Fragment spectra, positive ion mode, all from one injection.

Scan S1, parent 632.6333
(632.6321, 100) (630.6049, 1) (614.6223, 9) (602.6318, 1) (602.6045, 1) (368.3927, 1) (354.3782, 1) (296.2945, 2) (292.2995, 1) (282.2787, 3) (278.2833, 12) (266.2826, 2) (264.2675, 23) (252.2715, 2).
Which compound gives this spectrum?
Composition C42H82NO2+; not identified further. Likely class: Sphingolipids. Elutes at 534 s.
Assigned peaks: 264.2675: C18H34N+; 266.2826: C18H36N+; 278.2833: C19H36N+; 282.2787: C18H36NO+; 292.2995: C20H38N+; 296.2945: C19H38NO+; 614.6223: C42H80NO+ (loss of H2O); 632.6321: precursor

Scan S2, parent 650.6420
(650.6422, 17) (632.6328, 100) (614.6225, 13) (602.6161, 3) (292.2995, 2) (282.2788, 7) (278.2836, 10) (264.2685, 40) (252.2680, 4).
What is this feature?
ceramide; Cer 18:1;O2/24:0; C42H83NO3; [M+H]+. Elutes at 535 s.
Assigned peaks: 264.2685: C18H34N+; 278.2836: C19H36N+; 282.2788: C18H36NO+; 614.6225: C42H80NO+ (loss of 2 H2O); 632.6328: C42H82NO2+ (loss of H2O); 650.6422: precursor

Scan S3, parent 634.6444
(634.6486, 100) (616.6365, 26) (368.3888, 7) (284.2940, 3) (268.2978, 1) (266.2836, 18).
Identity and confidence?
Composition C42H84NO2+; not identified further. Elutes at 547 s.
Assigned peaks: 266.2836: C18H36N+; 284.2940: C18H38NO+; 368.3888: C24H50NO+; 616.6365: C42H82NO+ (loss of H2O); 634.6486: precursor

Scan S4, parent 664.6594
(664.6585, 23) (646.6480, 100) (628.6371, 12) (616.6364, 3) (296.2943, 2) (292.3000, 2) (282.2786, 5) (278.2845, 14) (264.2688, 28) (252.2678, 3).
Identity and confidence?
Ion C43H86NO3+, likely [M+H]+ of C43H85NO3; structure open. Likely class: Sphingolipids. Elutes at 550 s.
Assigned peaks: 264.2688: C18H34N+; 278.2845: C19H36N+; 282.2786: C18H36NO+; 628.6371: C43H82NO+ (loss of 2 H2O); 646.6480: C43H84NO2+ (loss of H2O); 664.6585: precursor

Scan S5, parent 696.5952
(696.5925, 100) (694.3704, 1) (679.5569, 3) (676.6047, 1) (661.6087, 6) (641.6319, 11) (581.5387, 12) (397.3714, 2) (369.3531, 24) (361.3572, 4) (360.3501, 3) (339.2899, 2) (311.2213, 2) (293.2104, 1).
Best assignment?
Composition C45H78NO4+; not identified further. Elutes at 560 s.
Assigned peaks: 293.2104: C18H29O3+; 311.2213: C18H31O4+; 339.2899: C21H39O3+; 360.3501: C21H46NO3+; 369.3531: C27H45+; 696.5925: precursor

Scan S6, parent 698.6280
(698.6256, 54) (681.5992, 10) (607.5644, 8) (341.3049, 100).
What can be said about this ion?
Composition C42H84NO6+; not identified further. Likely class: Glycerolipids. Elutes at 567 s.
Assigned peaks: 341.3049: C21H41O3+; 607.5644: C39H75O4+ (loss of C3H9NO2); 681.5992: C42H81O6+ (loss of NH3); 698.6256: precursor

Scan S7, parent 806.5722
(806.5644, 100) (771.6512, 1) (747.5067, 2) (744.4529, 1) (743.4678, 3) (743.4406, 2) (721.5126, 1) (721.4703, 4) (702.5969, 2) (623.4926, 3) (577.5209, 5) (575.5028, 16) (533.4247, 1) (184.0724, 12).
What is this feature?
Lipid: PC 38:6 (C46H80NO8P, [M+H]+). Elutes at 571 s.
Assigned peaks: 184.0724: C5H15NO4P+; 575.5028: C37H67O4+; 577.5209: C37H69O4+; 721.4703: C40H68NO8P+•; 721.5126: C42H74O7P+ (loss of C4H7NO); 806.5644: precursor

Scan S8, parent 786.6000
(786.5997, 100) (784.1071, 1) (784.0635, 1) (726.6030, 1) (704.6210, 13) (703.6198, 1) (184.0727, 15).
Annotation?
Level 3: PC 36:2 | C44H84NO8P | [M+H]+. Elutes at 578 s.
Assigned peaks: 184.0727: C5H15NO4P+; 704.6210: C44H82NO5+ (loss of H3O3P); 786.5997: precursor

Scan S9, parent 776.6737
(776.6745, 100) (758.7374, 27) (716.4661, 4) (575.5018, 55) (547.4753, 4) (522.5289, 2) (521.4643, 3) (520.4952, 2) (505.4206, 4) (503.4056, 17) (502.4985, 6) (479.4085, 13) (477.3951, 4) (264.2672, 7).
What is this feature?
Lipid: TG 45:3 (C48H86O6, [M+NH4]+). Elutes at 580 s.
Assigned peaks: 264.2672: C18H34N+; 477.3951: C30H53O4+; 479.4085: C30H55O4+; 502.4985: C34H64NO+; 547.4753: C35H63O4+; 575.5018: C37H67O4+; 776.6745: precursor

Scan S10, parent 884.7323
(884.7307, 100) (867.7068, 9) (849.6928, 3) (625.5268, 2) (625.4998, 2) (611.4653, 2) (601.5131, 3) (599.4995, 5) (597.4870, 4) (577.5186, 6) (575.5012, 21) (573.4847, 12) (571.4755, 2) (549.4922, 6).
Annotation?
Composition C55H98NO7+; not identified further. Likely class: Glycerolipids. Elutes at 581 s.
Assigned peaks: 571.4755: C37H63O4+; 573.4847: C37H65O4+; 575.5012: C37H67O4+; 577.5186: C37H69O4+; 597.4870: C39H65O4+; 599.4995: C39H67O4+; 611.4653: C39H63O5+; 625.4998: C37H69O7+; 849.6928: C55H93O6+ (loss of H2O + NH3); 867.7068: C55H95O7+ (loss of NH3); 884.7307: precursor

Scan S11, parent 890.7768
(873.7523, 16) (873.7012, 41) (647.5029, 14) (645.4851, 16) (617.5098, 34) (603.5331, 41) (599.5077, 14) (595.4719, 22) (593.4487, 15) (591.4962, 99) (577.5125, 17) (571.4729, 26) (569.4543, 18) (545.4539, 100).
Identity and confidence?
Ion C55H104NO7+, likely [M+NH4]+ of C55H100O7; structure open. Likely class: Glycerolipids. Elutes at 581 s.
Assigned peaks: 545.4539: C35H61O4+; 591.4962: C37H67O5+; 603.5331: C39H71O4+; 617.5098: C39H69O5+; 873.7523: C55H101O7+ (loss of NH3)

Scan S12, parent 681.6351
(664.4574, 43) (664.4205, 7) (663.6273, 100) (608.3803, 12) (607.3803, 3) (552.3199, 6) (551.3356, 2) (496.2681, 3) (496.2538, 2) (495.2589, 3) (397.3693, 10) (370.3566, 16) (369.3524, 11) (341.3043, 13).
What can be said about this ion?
Tentative composition C43H85O5+. Elutes at 582 s.
Assigned peaks: 341.3043: C21H41O3+; 369.3524: C27H45+; 397.3693: C25H49O3+; 663.6273: C43H83O4+ (loss of H2O)

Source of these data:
Organism or sample type: Homo sapiens
Study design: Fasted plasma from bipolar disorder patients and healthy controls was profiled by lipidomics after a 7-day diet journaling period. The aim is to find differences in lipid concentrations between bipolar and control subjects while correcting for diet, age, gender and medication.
Material: fasted plasma
Clinical group: healthy control
Method: positive mode QTOF
Title: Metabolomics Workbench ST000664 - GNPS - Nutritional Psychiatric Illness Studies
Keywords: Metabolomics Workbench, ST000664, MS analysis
